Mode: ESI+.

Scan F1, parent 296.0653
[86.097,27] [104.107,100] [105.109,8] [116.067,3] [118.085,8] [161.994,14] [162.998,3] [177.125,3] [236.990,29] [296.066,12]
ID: Glycero-3-phosphocholine, C[N+](C)(C)CCOP(=O)([O-])OCC(O)CO; C8H20NO6P, [M+K]+. No standard was run. RT = 14 s.
Peak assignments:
86.097 = C5H12N+
104.107 = C5H14NO+ choline
118.085 = C5H12NO2+
236.990 = C5H11KO6P+ (*CCOP(=O)([O-])OCC(O)CO)
296.066 = C8H20KNO6P+ (precursor)
Possible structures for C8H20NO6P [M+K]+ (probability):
0.93 Glycero-3-phosphocholine, C[N+](C)(C)CCOP(=O)([O-])OCC(O)CO
0.07 other

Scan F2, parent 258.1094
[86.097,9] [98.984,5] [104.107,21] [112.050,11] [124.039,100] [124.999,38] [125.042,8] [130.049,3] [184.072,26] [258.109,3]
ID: Composition C8H21NO6P+; not identified further. RT = 19 s.
Peak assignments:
86.097 = C5H12N+
98.984 = H4O4P+
104.107 = C5H14NO+
124.039 = C6H6NO2+
124.999 = C2H6O4P+
184.072 = C5H15NO4P+ (loss of C3H6O2)
258.109 = C8H21NO6P+ (precursor)

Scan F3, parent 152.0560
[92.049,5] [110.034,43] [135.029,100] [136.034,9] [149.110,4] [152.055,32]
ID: Composition C5H6N5O+; not identified further. RT = 24 s.
Peak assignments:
110.034 = C4H4N3O+ (loss of CH2N2)
135.029 = C5H3N4O+ (loss of NH3)
152.055 = C5H6N5O+ (precursor)

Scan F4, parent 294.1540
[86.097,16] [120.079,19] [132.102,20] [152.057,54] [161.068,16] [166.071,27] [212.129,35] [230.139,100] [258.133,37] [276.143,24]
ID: Likely formula C12H23NO7 ([M+H]+, ion C12H24NO7+). RT = 26 s.
Peak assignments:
86.097 = C5H12N+
120.079 = C8H10N+
132.102 = C6H14NO2+
166.071 = C5H12NO5+
212.129 = C11H18NO3+ (loss of CH6O4)
230.139 = C11H20NO4+ (loss of CH2O2 + H2O)
258.133 = C12H20NO5+ (loss of 2 H2O)
276.143 = C12H22NO6+ (loss of H2O)

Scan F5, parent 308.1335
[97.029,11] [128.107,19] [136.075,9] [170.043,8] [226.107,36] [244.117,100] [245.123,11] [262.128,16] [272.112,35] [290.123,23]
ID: Composition C12H22NO8+; not identified further. RT = 27 s.
Peak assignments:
97.029 = C5H5O2+
128.107 = C7H14NO+
136.075 = C8H10NO+
226.107 = C11H16NO4+ (loss of CH6O4)
244.117 = C11H18NO5+ (loss of CH2O2 + H2O)
262.128 = C11H20NO6+ (loss of CH2O2)
272.112 = C12H18NO6+ (loss of 2 H2O)
290.123 = C12H20NO7+ (loss of H2O)

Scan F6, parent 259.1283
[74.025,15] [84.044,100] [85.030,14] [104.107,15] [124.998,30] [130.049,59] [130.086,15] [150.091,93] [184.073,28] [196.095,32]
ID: Likely formula C11H18N2O5 ([M+H]+, ion C11H19N2O5+). RT = 27 s.
Peak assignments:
74.025 = C2H4NO2+
84.044 = C4H6NO+
104.107 = C5H14NO+
124.998 = C4HN2O3+
130.049 = C5H8NO3+
130.086 = C6H12NO2+
150.091 = C9H12NO+
196.095 = C10H14NO3+ (loss of CH5NO2)
Possible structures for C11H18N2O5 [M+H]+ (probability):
0.13 C=C(C)CC(NC(=O)CCC(N)C(=O)O)C(=O)O (in silico)
0.03 CC=CCC(NC(=O)CCC(N)C(=O)O)C(=O)O (in silico)
0.84 other

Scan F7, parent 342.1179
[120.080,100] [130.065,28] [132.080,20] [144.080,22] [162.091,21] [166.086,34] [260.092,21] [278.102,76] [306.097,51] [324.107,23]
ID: Likely formula C15H19NO8 ([M+H]+, ion C15H20NO8+). Likely class: Carboxylic acids and derivatives. RT = 33 s.
Peak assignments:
120.080 = C8H10N+
130.065 = C9H8N+
132.080 = C9H10N+
144.080 = C10H10N+
162.091 = C10H12NO+
166.086 = C9H12NO2+
260.092 = C14H14NO4+ (loss of CH6O4)
278.102 = C14H16NO5+ (loss of CH2O2 + H2O)
306.097 = C15H16NO6+ (loss of 2 H2O)
324.107 = C15H18NO7+ (loss of H2O)
Possible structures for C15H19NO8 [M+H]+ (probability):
0.13 O=C(O)C(Cc1ccccc1)NCC(=O)C(O)C(O)C(O)C(=O)O
0.11 O=C(O)C(Cc1ccccc1)NC(=O)C1OC(O)C(O)C(O)C1O (in silico)
0.76 other

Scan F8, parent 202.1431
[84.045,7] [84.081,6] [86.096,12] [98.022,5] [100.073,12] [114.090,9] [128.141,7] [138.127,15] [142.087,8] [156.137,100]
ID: Likely formula C10H19NO3 ([M+H]+, ion C10H20NO3+). RT = 35 s.
Peak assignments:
84.045 = C4H6NO+
84.081 = C5H10N+
86.096 = C5H12N+
98.022 = C4H4NO2+
114.090 = C6H12NO+ (loss of C4H8O2)
138.127 = C9H16N+ (loss of CH2O2 + H2O)
142.087 = C7H12NO2+ (loss of C3H8O)
156.137 = C9H18NO+ (loss of CH2O2)
Possible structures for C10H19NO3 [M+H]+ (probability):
0.08 CC(=O)C(C)NC(CC(C)C)C(=O)O (in silico)
0.07 CCC(C)C(NC(C)C(C)=O)C(=O)O (in silico)
0.85 other

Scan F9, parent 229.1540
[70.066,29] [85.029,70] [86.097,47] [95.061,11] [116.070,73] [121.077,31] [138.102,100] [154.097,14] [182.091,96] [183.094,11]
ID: Likely formula C11H20N2O3 ([M+H]+, ion C11H21N2O3+). RT = 48 s.
Peak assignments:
70.066 = C4H8N+
85.029 = C4H5O2+
86.097 = C5H12N+
95.061 = C5H7N2+
116.070 = C5H10NO2+
121.077 = C7H9N2+

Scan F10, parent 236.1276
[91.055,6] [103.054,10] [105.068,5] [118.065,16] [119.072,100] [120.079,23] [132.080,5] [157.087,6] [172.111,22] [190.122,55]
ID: Likely formula C13H17NO3 ([M+H]+, ion C13H18NO3+). Likely class: Carboxylic acids and derivatives. RT = 62 s.
Peak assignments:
91.055 = C7H7+
103.054 = C8H7+
105.068 = C8H9+
118.065 = C8H8N+
120.079 = C8H10N+
132.080 = C9H10N+
172.111 = C12H14N+ (loss of CH2O2 + H2O)
190.122 = C12H16NO+ (loss of CH2O2)
Possible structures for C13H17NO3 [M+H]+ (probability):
0.19 CC(=O)C(C)NC(Cc1ccccc1)C(=O)O (in silico)
0.81 other

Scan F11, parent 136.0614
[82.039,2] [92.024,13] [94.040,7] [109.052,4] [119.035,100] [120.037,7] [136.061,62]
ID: [M+H]+ of Adenine (C5H5N5); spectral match. c1(N)ncnc2[nH]cnc12. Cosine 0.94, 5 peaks. RT = 66 s.
Peak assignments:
82.039 = C3H4N3+ (loss of C2H2N2)
92.024 = C4H2N3+ (loss of CH4N2)
94.040 = C4H4N3+ (loss of CH2N2)
119.035 = C5H3N4+ (loss of NH3)
136.061 = C5H6N5+ (precursor)

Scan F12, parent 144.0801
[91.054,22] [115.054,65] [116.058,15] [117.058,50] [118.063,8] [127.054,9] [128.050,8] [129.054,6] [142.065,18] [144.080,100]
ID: Composition C10H10N+; not identified further. RT = 69 s.
Peak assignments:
91.054 = C7H7+ (loss of C3H3N)
115.054 = C9H7+ (loss of CH3N)
127.054 = C10H7+ (loss of NH3)
128.050 = C9H6N+ (loss of CH4)
144.080 = C10H10N+ (precursor)

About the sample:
Source given for the study: food metagenome
MS platform: maXis
Study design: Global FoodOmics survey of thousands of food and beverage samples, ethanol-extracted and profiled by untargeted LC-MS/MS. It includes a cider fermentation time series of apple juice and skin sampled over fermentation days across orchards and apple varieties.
This injection: extract: ethanol-water; material: food; method: C18 reverse phase, positive ESI, maXis Impact HD
Dataset: GFOP - Food - Plate1-26;28
Tags: Food, Global FoodOmics, GFOP, Beverage
